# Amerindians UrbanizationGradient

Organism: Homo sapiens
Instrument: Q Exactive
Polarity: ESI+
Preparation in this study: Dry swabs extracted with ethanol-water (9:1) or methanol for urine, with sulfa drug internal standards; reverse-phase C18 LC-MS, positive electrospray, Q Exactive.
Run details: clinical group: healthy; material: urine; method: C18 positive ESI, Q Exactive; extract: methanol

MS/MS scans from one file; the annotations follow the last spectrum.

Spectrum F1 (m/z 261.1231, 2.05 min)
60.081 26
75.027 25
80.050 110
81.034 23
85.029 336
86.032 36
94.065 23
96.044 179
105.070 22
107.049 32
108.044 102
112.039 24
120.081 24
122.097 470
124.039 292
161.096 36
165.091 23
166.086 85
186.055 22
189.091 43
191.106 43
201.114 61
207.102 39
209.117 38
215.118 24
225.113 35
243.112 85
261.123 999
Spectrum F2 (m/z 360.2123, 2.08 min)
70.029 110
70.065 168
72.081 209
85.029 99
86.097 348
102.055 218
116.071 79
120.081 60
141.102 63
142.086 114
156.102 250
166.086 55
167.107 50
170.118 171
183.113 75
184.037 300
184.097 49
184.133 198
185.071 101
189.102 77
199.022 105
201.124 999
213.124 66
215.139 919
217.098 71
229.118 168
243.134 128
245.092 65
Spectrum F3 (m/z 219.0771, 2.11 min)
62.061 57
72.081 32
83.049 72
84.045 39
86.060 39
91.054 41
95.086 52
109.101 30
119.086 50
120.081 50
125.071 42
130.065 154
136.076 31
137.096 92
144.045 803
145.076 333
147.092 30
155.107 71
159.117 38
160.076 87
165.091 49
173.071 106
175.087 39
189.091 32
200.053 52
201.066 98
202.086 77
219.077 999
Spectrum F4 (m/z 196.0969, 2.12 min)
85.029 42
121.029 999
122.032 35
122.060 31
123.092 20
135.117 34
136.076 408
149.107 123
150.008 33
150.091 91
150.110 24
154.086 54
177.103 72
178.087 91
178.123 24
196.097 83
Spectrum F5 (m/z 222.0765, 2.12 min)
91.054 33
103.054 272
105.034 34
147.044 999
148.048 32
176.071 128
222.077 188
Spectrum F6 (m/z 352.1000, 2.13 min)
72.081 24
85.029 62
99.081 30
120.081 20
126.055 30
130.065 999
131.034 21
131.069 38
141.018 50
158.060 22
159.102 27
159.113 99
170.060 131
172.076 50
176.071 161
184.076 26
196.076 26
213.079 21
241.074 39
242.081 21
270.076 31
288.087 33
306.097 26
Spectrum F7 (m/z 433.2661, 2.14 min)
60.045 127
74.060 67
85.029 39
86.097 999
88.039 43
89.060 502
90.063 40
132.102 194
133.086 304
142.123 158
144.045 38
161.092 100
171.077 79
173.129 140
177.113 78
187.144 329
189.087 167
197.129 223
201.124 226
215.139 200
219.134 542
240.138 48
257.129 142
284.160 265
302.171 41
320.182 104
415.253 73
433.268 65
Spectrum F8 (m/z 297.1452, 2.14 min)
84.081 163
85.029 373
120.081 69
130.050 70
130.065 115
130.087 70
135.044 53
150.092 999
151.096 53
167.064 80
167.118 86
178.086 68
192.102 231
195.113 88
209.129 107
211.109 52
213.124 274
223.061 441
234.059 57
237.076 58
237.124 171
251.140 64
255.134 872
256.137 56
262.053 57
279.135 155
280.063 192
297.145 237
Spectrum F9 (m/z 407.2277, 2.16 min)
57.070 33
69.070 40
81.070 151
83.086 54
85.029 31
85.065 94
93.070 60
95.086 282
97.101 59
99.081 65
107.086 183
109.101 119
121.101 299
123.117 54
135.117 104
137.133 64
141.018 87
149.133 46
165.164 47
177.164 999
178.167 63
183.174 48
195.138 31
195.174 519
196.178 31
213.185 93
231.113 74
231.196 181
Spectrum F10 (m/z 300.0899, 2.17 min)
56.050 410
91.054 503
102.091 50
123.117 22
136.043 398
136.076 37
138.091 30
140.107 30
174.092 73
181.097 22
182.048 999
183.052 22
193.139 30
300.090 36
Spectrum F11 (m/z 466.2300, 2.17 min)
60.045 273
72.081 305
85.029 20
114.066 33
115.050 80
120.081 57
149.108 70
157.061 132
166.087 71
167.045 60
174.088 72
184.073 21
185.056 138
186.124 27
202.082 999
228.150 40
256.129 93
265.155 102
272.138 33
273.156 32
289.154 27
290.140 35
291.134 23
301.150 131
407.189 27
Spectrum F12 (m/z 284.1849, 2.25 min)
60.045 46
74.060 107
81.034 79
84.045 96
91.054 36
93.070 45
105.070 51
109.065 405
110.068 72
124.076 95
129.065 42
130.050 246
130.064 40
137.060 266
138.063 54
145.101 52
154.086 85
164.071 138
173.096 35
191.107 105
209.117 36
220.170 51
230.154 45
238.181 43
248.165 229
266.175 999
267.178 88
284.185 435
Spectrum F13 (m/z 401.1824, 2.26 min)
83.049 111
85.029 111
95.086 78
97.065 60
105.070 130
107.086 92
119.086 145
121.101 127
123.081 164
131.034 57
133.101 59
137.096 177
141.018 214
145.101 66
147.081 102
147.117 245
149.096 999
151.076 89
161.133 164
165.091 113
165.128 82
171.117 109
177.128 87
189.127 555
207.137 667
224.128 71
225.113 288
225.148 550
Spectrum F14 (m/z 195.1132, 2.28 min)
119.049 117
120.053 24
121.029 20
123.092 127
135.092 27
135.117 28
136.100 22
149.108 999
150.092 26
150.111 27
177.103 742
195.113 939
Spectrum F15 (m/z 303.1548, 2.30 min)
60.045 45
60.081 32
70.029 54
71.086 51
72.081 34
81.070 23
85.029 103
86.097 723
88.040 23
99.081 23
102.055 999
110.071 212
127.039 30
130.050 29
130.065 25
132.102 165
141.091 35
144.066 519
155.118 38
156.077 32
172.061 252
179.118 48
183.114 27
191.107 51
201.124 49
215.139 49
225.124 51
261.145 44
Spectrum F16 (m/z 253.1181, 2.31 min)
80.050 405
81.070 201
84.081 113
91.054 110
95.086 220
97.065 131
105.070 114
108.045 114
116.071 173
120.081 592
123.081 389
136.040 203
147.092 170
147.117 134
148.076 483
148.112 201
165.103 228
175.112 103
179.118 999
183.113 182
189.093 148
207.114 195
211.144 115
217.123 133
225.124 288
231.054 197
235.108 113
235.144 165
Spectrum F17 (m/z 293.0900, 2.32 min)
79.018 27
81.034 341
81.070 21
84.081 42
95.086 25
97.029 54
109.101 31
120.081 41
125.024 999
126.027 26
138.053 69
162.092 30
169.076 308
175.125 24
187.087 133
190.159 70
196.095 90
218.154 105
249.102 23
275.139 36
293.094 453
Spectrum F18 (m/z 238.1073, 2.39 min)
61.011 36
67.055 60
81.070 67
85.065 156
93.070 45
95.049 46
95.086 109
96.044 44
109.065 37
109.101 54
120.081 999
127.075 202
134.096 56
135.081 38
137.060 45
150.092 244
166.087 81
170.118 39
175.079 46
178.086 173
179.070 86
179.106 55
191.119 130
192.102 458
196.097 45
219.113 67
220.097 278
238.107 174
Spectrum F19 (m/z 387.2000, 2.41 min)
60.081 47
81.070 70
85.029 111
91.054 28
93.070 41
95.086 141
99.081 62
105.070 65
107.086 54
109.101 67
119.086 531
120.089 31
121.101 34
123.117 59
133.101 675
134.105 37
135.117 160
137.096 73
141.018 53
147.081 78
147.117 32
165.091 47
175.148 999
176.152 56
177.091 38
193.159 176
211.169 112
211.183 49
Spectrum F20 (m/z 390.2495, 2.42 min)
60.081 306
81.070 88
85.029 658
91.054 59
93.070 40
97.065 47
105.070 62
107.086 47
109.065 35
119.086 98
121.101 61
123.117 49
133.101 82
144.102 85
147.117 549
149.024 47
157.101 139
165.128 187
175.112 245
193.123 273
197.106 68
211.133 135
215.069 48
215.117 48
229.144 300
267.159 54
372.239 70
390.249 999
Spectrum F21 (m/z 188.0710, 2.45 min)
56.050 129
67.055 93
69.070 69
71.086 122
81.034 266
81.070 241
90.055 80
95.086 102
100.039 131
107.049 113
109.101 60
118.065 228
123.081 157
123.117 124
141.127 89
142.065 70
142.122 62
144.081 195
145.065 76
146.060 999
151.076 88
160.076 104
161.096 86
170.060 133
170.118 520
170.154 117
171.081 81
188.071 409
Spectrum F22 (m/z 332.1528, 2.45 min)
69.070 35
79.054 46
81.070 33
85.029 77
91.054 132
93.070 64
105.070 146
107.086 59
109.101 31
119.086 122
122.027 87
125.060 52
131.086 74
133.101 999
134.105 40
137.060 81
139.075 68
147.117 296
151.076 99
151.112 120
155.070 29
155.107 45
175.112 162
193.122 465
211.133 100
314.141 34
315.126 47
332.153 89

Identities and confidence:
F1 (261.1231): The ion is C14H17N2O3+. Confidence 0.99.
Peak assignments: 60.081: C3H10N+ | 80.050: C5H6N+ | 81.034: C5H5O+ | 85.029: C4H5O2+ | 94.065: C6H8N+ | 96.044: C5H6NO+ | 105.070: C8H9+ | 107.049: C7H7O+ | 108.044: C6H6NO+ | 112.039: C5H6NO2+ | 120.081: C8H10N+ | 122.097: C8H12N+ | 124.039: C6H6NO2+ | 161.096: C11H13O+ | 165.091: C10H13O2+ (C4H4N2O lost) | 166.086: C9H12NO2+ (C5H5NO lost) | 186.055: C11H8NO2+ (C3H9NO lost) | 189.091: C12H13O2+ (C2H4N2O lost) | 191.106: C12H15O2+ (C2H2N2O lost) | 207.102: C12H15O3+ (C2H2N2 lost) | 215.118: C13H15N2O+ (CH2O2 lost) | 243.112: C14H15N2O2+ (H2O lost) | 261.123: precursor
F2 (360.2123): Likely formula C16H29N3O6 ([M+H]+, ion C16H30N3O6+).
Peak assignments: 70.029: C3H4NO+ | 70.065: C4H8N+ | 72.081: C4H10N+ | 85.029: C4H5O2+ | 86.097: C5H12N+ | 102.055: C4H8NO2+ | 116.071: C5H10NO2+ | 120.081: C8H10N+ | 141.102: C7H13N2O+ | 142.086: C7H12NO2+ | 156.102: C8H14NO2+ | 166.086: C9H12NO2+ | 167.107: C10H15O2+ | 170.118: C9H16NO2+ | 183.113: C9H15N2O2+ | 184.037: C8H8O5+• | 184.097: C9H14NO3+ | 184.133: C10H18NO2+ | 185.071: C11H9N2O+ | 189.102: C11H13N2O+ | 201.124: C9H17N2O3+ | 213.124: C10H17N2O3+ | 215.139: C10H19N2O3+ | 229.118: C10H17N2O4+ | 243.134: C11H19N2O4+
F3 (219.0771): Likely formula C11H10N2O3 ([M+H]+, ion C11H11N2O3+). Confidence 0.96.
Peak assignments: 83.049: C5H7O+ | 84.045: C4H6NO+ | 91.054: C7H7+ | 119.086: C9H11+ (C2N2O3 lost) | 120.081: C8H10N+ (C3HNO3 lost) | 130.065: C9H8N+ (C2H3NO3 lost) | 144.045: C9H6NO+ (C2H5NO2 lost) | 145.076: C9H9N2+ (C2H2O3 lost) | 160.076: C10H10NO+ (CHNO2 lost) | 173.071: C10H9N2O+ (CH2O2 lost) | 175.087: C10H11N2O+ (CO2 lost) | 201.066: C11H9N2O2+ (H2O lost) | 219.077: precursor
F4 (196.0969): Likely formula C10H13NO3 ([M+H]+, ion C10H14NO3+). Confidence 0.91.
Peak assignments: 85.029: C4H5O2+ | 121.029: C7H5O2+ (C3H9NO lost) | 136.076: C8H10NO+ (C2H4O2 lost) | 150.091: C9H12NO+ (CH2O2 lost) | 154.086: C8H12NO2+ (C2H2O lost) | 178.087: C10H12NO2+ (H2O lost) | 196.097: precursor
F5 (222.0765): Likely formula C11H11NO4 ([M+H]+, ion C11H12NO4+). Likely class: Carboxylic acids and derivatives.
Chance of each structure for C11H11NO4 [M+H]+: 0.24 2-[(4-acetylbenzoyl)amino]acetic acid, CC(=O)c1ccc(C(=O)NCC(=O)O)cc1 | 0.76 other
Peak assignments: 103.054: C8H7+ | 147.044: C9H7O2+ (C2H5NO2 lost) | 176.071: C10H10NO2+ (CH2O2 lost) | 222.077: precursor
F6 (352.1000): Likely formula C16H17NO8 ([M+H]+, ion C16H18NO8+). Confidence 0.95.
Peak assignments: 85.029: C4H5O2+ | 130.065: C9H8N+ | 141.018: C6H5O4+ | 170.060: C11H8NO+ | 172.076: C11H10NO+ | 176.071: C10H10NO2+
F7 (433.2661): Likely formula C19H36N4O7 ([M+H]+, ion C19H37N4O7+). Likely class: Polypeptides.
Peak assignments: 60.045: C2H6NO+ | 74.060: C3H8NO+ | 86.097: C5H12N+ | 88.039: C3H6NO2+ | 89.060: C4H9O2+ | 132.102: C6H14NO2+ | 133.086: C6H13O3+ | 142.123: C8H16NO+ | 161.092: C6H13N2O3+ | 171.077: C7H11N2O3+ | 173.129: C8H17N2O2+ | 187.144: C9H19N2O2+ | 189.087: C7H13N2O4+ | 197.129: C10H17N2O2+ | 201.124: C9H17N2O3+ | 215.139: C10H19N2O3+ | 219.134: C9H19N2O4+ | 240.138: C16H18NO+ | 284.160: C13H22N3O4+ | 302.171: C13H24N3O5+ | 320.182: C13H26N3O6+ | 415.253: C19H35N4O6+ (H2O lost) | 433.268: precursor
F8 (297.1452): Tentative composition C14H21N2O5+. Confidence 0.51.
Peak assignments: 84.081: C5H10N+ | 85.029: C4H5O2+ | 120.081: C8H10N+ | 130.050: C5H8NO3+ | 130.065: C9H8N+ | 130.087: C6H12NO2+ | 135.044: C8H7O2+ | 150.092: C9H12NO+ | 167.118: C9H15N2O+ | 178.086: C10H12NO2+ | 192.102: C11H14NO2+ | 195.113: C10H15N2O2+ | 209.129: C11H17N2O2+ (C3H4O3 lost) | 211.109: C10H15N2O3+ (C4H6O2 lost) | 213.124: C10H17N2O3+ (C4H4O2 lost) | 223.061: C11H11O5+ (C3H10N2 lost) | 237.076: C12H13O5+ (C2H8N2 lost) | 237.124: C12H17N2O3+ (C2H4O2 lost) | 251.140: C13H19N2O3+ (CH2O2 lost) | 255.134: C12H19N2O4+ (C2H2O lost) | 279.135: C14H19N2O4+ (H2O lost) | 297.145: precursor
F9 (407.2277): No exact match. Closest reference: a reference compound, CC(O)CCC1C(COC2OC(CO)C(O)C(O)C2O)CC(O)CC1(C)C ([M+H]+ 393.2483), shifted by +13.9793 (+O -H2). Ion C19H35O9+, neutral C19H34O9. Reads as CH2 oxidized to a carbonyl.
Peak assignments: 81.070: C6H9+ | 83.086: C6H11+ | 85.029: C4H5O2+ | 85.065: C5H9O+ | 93.070: C7H9+ | 95.086: C7H11+ | 97.101: C7H13+ | 99.081: C6H11O+ | 107.086: C8H11+ | 109.101: C8H13+ | 121.101: C9H13+ | 123.117: C9H15+ | 135.117: C10H15+ | 137.133: C10H17+ | 141.018: C6H5O4+ | 149.133: C11H17+ | 165.164: C12H21+ | 177.164: C13H21+ | 183.174: C12H23O+ | 195.174: C13H23O+ | 213.185: C13H25O2+ | 231.196: C13H27O3+
F10 (300.0899): Likely formula C13H17NO5S ([M+H]+, ion C13H18NO5S+). Likely class: Carboxylic acids and derivatives. Confidence 0.99.
Chance of each structure for C13H17NO5S [M+H]+: 0.23 4-methylsulfonyl-2-[(2-phenylacetyl)amino]butanoic acid, CS(=O)(=O)CCC(NC(=O)Cc1ccccc1)C(=O)O (in silico) | 0.77 other
Peak assignments: 56.050: C3H6N+ | 91.054: C7H7+ | 102.091: C5H12NO+ | 136.043: C4H10NO2S+ | 174.092: C11H12NO+ | 182.048: C5H12NO4S+ | 300.090: precursor
F11 (466.2300): Likely formula C21H31N5O7 ([M+H]+, ion C21H32N5O7+). Likely class: Polypeptides. Confidence 0.98.
Chance of each structure for C21H31N5O7 [M+H]+: 0.22 CC(C)C(NC(=O)C(CC(N)=O)NC(=O)C(N)CO)C(=O)NC(Cc1ccccc1)C(=O)O (in silico) | 0.78 other
Peak assignments: 60.045: C2H6NO+ | 72.081: C4H10N+ | 115.050: C4H7N2O2+ | 120.081: C8H10N+ | 149.108: C9H13N2+ | 157.061: C6H9N2O3+ | 166.087: C9H12NO2+ | 167.045: C7H7N2O3+ | 174.088: C6H12N3O3+ | 185.056: C7H9N2O4+ | 202.082: C7H12N3O4+ | 228.150: C14H18N3+ | 256.129: C11H18N3O4+ | 265.155: C14H21N2O3+ | 301.150: C12H21N4O5+
F12 (284.1849): Tentative composition C15H26NO4+. Confidence 0.80.
Peak assignments: 60.045: C2H6NO+ | 74.060: C3H8NO+ | 81.034: C5H5O+ | 84.045: C4H6NO+ | 93.070: C7H9+ | 105.070: C8H9+ | 109.065: C7H9O+ | 124.076: C7H10NO+ | 130.050: C5H8NO3+ | 130.064: C9H8N+ | 137.060: C8H9O2+ | 145.101: C11H13+ | 154.086: C8H12NO2+ | 191.107: C12H15O2+ (C3H11NO2 lost) | 220.170: C14H22NO+ (CH2O2 + H2O lost) | 230.154: C15H20NO+ (3 H2O lost) | 238.181: C14H24NO2+ (CH2O2 lost) | 248.165: C15H22NO2+ (2 H2O lost) | 266.175: C15H24NO3+ (H2O lost) | 284.185: precursor
F13 (401.1824): Likely formula C19H28O9 ([M+H]+, ion C19H29O9+). Confidence 0.94.
Peak assignments: 83.049: C5H7O+ | 85.029: C4H5O2+ | 95.086: C7H11+ | 97.065: C6H9O+ | 105.070: C8H9+ | 107.086: C8H11+ | 119.086: C9H11+ | 121.101: C9H13+ | 123.081: C8H11O+ | 131.034: C5H7O4+ | 133.101: C10H13+ | 137.096: C9H13O+ | 141.018: C6H5O4+ | 145.101: C11H13+ | 147.081: C10H11O+ | 147.117: C11H15+ | 149.096: C10H13O+ | 151.076: C9H11O2+ | 161.133: C12H17+ | 165.091: C10H13O2+ | 165.128: C11H17O+ | 171.117: C13H15+ | 177.128: C12H17O+ | 189.127: C13H17O+ | 207.137: C13H19O2+ | 225.113: C12H17O4+ | 225.148: C13H21O3+
F14 (195.1132): The ion is C10H15N2O2+. Confidence 0.99.
Chance of each structure for C10H14N2O2 [M+H]+: 0.11 3-ethyl-4-(1H-imidazol-5-ylmethyl)oxolan-2-one, CCC1C(=O)OCC1Cc1cnc[nH]1 | 0.07 Laccarin, CC(O)=C1C(O)=NC2C1=NCCC2C | 0.04 3-(4,5,6,7-tetrahydro-1H-benzimidazol-2-yl)propanoic acid, O=C(O)CCc1nc2c([nH]1)CCCC2 | 0.78 other
Peak assignments: 119.049: C8H7O+ (C2H8N2O lost) | 123.092: C7H11N2+ (C3H4O2 lost) | 149.108: C9H13N2+ (CH2O2 lost) | 177.103: C10H13N2O+ (H2O lost) | 195.113: precursor
F15 (303.1548): Likely formula C13H22N2O6 ([M+H]+, ion C13H23N2O6+). Likely class: Carboxylic acids and derivatives. Confidence 0.88.
Peak assignments: 60.045: C2H6NO+ | 70.029: C3H4NO+ | 71.086: C5H11+ | 85.029: C4H5O2+ | 86.097: C5H12N+ | 102.055: C4H8NO2+ | 132.102: C6H14NO2+ | 144.066: C6H10NO3+ | 172.061: C7H10NO4+ | 179.118: C10H15N2O+ | 191.107: C12H15O2+ | 201.124: C9H17N2O3+ | 215.139: C10H19N2O3+ (C3H4O3 lost) | 225.124: C11H17N2O3+ (C2H6O3 lost) | 261.145: C11H21N2O5+ (C2H2O lost)
F16 (253.1181): Likely formula C12H16N2O4 ([M+H]+, ion C12H17N2O4+).
Peak assignments: 80.050: C5H6N+ | 81.070: C6H9+ | 84.081: C5H10N+ | 91.054: C7H7+ | 95.086: C7H11+ | 97.065: C6H9O+ | 105.070: C8H9+ | 108.045: C6H6NO+ | 116.071: C5H10NO2+ | 120.081: C8H10N+ | 123.081: C8H11O+ | 136.040: C7H6NO2+ | 147.092: C9H11N2+ | 147.117: C11H15+ | 148.076: C9H10NO+ | 148.112: C10H14N+ | 165.103: C9H13N2O+ (C3H4O3 lost) | 179.118: C10H15N2O+ (C2H2O3 lost) | 183.113: C9H15N2O2+ (C3H2O2 lost) | 207.114: C11H15N2O2+ (CH2O2 lost) | 225.124: C11H17N2O3+ (CO lost) | 235.108: C12H15N2O3+ (H2O lost)
F17 (293.0900): Unknown.
F18 (238.1073): Likely formula C12H15NO4 ([M+H]+, ion C12H16NO4+). Likely class: Carboxylic acids and derivatives.
Chance of each structure for C12H15NO4 [M+H]+: 0.21 N-lactoyl-phenylalanine, CC(O)C(=O)NC(Cc1ccccc1)C(=O)O | 0.79 other
Peak assignments: 67.055: C5H7+ | 81.070: C6H9+ | 85.065: C5H9O+ | 93.070: C7H9+ | 95.049: C6H7O+ | 95.086: C7H11+ | 96.044: C5H6NO+ | 109.101: C8H13+ | 120.081: C8H10N+ | 127.075: C7H11O2+ | 134.096: C9H12N+ | 137.060: C8H9O2+ | 150.092: C9H12NO+ (C3H4O3 lost) | 166.087: C9H12NO2+ (C3H4O2 lost) | 178.086: C10H12NO2+ (C2H4O2 lost) | 179.070: C10H11O3+ (C2H5NO lost) | 179.106: C11H15O2+ (CHNO2 lost) | 192.102: C11H14NO2+ (CH2O2 lost) | 196.097: C10H14NO3+ (C2H2O lost) | 220.097: C12H14NO3+ (H2O lost) | 238.107: precursor
F19 (387.2000): Likely formula C19H30O8 ([M+H]+, ion C19H31O8+). Confidence 0.82.
Peak assignments: 81.070: C6H9+ | 85.029: C4H5O2+ | 93.070: C7H9+ | 95.086: C7H11+ | 99.081: C6H11O+ | 105.070: C8H9+ | 107.086: C8H11+ | 109.101: C8H13+ | 119.086: C9H11+ | 123.117: C9H15+ | 133.101: C10H13+ | 135.117: C10H15+ | 137.096: C9H13O+ | 141.018: C6H5O4+ | 147.081: C10H11O+ | 165.091: C10H13O2+ | 175.148: C13H19+ | 193.159: C13H21O+ | 211.169: C13H23O2+
F20 (390.2495): Likely formula C19H35NO7 ([M+H]+, ion C19H36NO7+). Confidence 0.98.
Peak assignments: 60.081: C3H10N+ | 81.070: C6H9+ | 85.029: C4H5O2+ | 91.054: C7H7+ | 93.070: C7H9+ | 97.065: C6H9O+ | 105.070: C8H9+ | 107.086: C8H11+ | 109.065: C7H9O+ | 119.086: C9H11+ | 121.101: C9H13+ | 123.117: C9H15+ | 133.101: C10H13+ | 144.102: C7H14NO2+ | 147.117: C11H15+ | 149.024: C8H5O3+ | 157.101: C12H13+ | 165.128: C11H17O+ | 175.112: C12H15O+ | 193.123: C12H17O2+ | 211.133: C12H19O3+ | 229.144: C12H21O4+ | 372.239: C19H34NO6+ (H2O lost) | 390.249: precursor
F21 (188.0710): The ion is C11H10NO2+. Confidence 0.99.
Peak assignments: 56.050: C3H6N+ | 67.055: C5H7+ | 81.034: C5H5O+ | 100.039: C4H6NO2+ (C7H4 lost) | 107.049: C7H7O+ (C4H3NO lost) | 118.065: C8H8N+ (C3H2O2 lost) | 142.065: C10H8N+ (CH2O2 lost) | 144.081: C10H10N+ (CO2 lost) | 145.065: C10H9O+ (HNCO lost) | 146.060: C9H8NO+ (C2H2O lost) | 160.076: C10H10NO+ (CO lost) | 170.060: C11H8NO+ (H2O lost) | 188.071: precursor
F22 (332.1528): The ion is C15H26NO5S+.
Peak assignments: 79.054: C6H7+ | 85.029: C4H5O2+ | 91.054: C7H7+ | 93.070: C7H9+ | 105.070: C8H9+ | 107.086: C8H11+ | 119.086: C9H11+ | 122.027: C3H8NO2S+ | 125.060: C7H9O2+ | 131.086: C10H11+ | 133.101: C10H13+ | 137.060: C8H9O2+ | 139.075: C8H11O2+ | 147.117: C11H15+ | 151.076: C9H11O2+ | 151.112: C10H15O+ | 155.107: C9H15O2+ | 175.112: C12H15O+ | 193.122: C12H17O2+ | 211.133: C12H19O3+ | 315.126: C15H23O5S+ (NH3 lost) | 332.153: precursor
